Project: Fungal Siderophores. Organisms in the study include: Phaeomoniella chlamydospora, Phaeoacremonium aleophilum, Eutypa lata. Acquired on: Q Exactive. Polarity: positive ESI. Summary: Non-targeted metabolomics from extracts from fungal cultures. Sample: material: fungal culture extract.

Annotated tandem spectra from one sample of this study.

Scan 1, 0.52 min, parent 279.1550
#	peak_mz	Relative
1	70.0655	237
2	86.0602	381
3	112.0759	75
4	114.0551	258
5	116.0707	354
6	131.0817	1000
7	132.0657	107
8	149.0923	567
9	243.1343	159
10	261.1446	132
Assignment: The ion is C11H23N2O6+. Class: Carboxylic acids and derivatives. Estimated probability 0.99.

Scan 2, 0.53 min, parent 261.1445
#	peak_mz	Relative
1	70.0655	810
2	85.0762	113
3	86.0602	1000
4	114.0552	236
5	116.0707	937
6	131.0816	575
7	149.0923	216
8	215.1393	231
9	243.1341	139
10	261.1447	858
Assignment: The ion is C11H21N2O5+. Class: Carboxylic acids and derivatives. Estimated probability 1.00.

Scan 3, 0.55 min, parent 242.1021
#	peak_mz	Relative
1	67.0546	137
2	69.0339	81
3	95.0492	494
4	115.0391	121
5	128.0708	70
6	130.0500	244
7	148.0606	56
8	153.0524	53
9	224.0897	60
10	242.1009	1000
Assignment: Not annotated.

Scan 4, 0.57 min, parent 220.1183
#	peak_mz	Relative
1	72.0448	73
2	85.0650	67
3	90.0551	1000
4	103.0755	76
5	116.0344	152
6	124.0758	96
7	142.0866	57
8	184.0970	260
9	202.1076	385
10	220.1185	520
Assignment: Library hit: pantothenic acid; C9H17NO5; [M+H]+; CC(C)(CO)C(O)C(=O)NCCC(=O)O. Belongs to Organic oxygen compounds > Organooxygen compounds.

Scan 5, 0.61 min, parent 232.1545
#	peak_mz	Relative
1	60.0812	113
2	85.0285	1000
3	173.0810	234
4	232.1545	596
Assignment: [M]+ of CAR 4:0, C11H22NO4; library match, given at the level the spectrum supports. Class: acylcarnitine.

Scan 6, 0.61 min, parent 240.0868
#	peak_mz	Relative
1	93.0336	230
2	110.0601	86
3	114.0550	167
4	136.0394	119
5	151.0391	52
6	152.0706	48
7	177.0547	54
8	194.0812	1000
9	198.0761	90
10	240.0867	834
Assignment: C11H14NO5+; most likely C11H13NO5 as [M+H]+. No structure assigned. Estimated probability 0.96.
Ranked candidates for C11H13NO5 [M+H]+: Cc1cc(O)c(C2CCC(C(=O)O)N2)c(=O)o1 (in silico), p=15% | CC(=NC(C)C(=O)O)c1c(O)oc(C)cc1=O (in silico), p=3% | something else, p=82%

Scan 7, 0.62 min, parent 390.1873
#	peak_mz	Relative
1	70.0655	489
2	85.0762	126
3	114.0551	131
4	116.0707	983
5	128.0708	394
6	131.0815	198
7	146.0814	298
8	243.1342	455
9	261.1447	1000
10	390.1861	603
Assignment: C16H28N3O8+; most likely C16H27N3O8 as [M+H]+. No structure assigned. Estimated probability 0.82.

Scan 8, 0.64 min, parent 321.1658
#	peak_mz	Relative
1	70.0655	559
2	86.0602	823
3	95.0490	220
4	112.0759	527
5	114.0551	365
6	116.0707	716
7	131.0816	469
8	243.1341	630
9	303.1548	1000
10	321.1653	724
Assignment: C13H25N2O7+; most likely C13H24N2O7 as [M+H]+. No structure assigned. Class: Carboxylic acids and derivatives. Estimated probability 0.99.

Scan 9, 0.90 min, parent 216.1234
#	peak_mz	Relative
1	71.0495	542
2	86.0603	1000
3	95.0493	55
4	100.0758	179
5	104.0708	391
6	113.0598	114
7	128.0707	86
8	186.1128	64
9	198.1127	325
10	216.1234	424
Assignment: C10H18NO4+; most likely C10H17NO4 as [M+H]+. No structure assigned. Estimated probability 0.89.
Ranked candidates for C10H17NO4 [M+H]+: Fuscoatramide, CC(=CC(=O)NCCCC(=O)O)CCO, p=22% | CC(=O)CCCC(=O)NCCCC(=O)O (in silico), p=5% | something else, p=73%

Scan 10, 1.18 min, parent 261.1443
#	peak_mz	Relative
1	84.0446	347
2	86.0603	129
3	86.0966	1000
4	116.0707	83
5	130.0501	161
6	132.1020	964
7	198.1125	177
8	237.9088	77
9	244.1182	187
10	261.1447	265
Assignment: [M+H]+ of gamma-Glutamylleucine (C11H20N2O5); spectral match. CC(C)CC(NC(=O)CCC(N)C(=O)O)C(=O)O A positional isomer or stereoisomer could give the same spectrum. Class: Organic acids and derivatives > Carboxylic acids and derivatives.

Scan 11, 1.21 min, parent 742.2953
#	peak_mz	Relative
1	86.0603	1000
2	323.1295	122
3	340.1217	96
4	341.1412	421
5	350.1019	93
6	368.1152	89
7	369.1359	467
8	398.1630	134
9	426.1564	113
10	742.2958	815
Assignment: Not annotated.

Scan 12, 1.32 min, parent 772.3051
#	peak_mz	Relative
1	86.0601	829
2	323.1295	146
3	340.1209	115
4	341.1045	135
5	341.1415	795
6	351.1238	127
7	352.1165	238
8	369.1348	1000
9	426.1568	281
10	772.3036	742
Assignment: No confident match or formula.
